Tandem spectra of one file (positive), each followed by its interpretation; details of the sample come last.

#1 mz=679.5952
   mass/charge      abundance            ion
        70.066             34       C4H8N+
        83.085              3
       115.086            100    C5H11N2O+
       116.070              9    C5H10NO2+
       133.096              4
       141.065              2
       159.076              3
       184.072              2
       361.319              5
       377.314              4
       378.298              2
       379.332             11  C23H43N2O2+
       380.313              7
       397.341              9  C23H45N2O3+
Best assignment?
Ion C41H79N2O5+, likely [M+H]+ of C41H78N2O5; structure open. Likely class: Carboxylic acids and derivatives. Confidence 0.99. Observed at 1462 s.
Possible structures for C41H78N2O5 [M+H]+ (probability): CCCCCCCCC=CCCCCCCCC(=O)OC(CCCCCCCCCCCCCCC)CC(=O)NC(CCCN)C(=O)O (in silico), p=0.13; CCCCCCCCC=CCCCCCCCC(=O)OC(CCCCCCCCC)CCCCCCCC(=O)NC(CCCN)C(=O)O, p=0.06; CCCCCCCCC=CCCCCCCCC(=O)OC(CCCCCC)CCCCCCCCCCC(=O)NC(CCCN)C(=O)O (in silico), p=0.03; none of these, p=0.78

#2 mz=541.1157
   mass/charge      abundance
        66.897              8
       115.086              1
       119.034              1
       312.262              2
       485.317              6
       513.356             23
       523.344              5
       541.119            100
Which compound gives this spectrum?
Unassigned. Observed at 1462 s.

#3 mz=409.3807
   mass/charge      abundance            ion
        69.070             31        C5H9+
        81.070             50        C6H9+
        95.086            100       C7H11+
       107.085             36       C8H11+
       109.101             97       C8H13+
       121.101             51       C9H13+
       123.116             51       C9H15+
       135.116             55      C10H15+
       149.132             93      C11H17+
       191.179             89      C14H23+
       203.179             50      C15H23+
       205.195             52      C15H25+
       217.194             34
       409.381             50 C30H49+ (precursor)
Identity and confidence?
Ion formula C30H49+; adduct and structure open. Confidence 1.00. Observed at 1462 s.

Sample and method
Organism: Cellulophaga lytica
Instrument: Q Exactive Plus
Preparation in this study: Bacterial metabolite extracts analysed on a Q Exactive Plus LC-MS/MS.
Sample: material: bacterial metabolite extract; setting: Wadden Sea isolate
Title: microbeMASST submission MPI Bremen
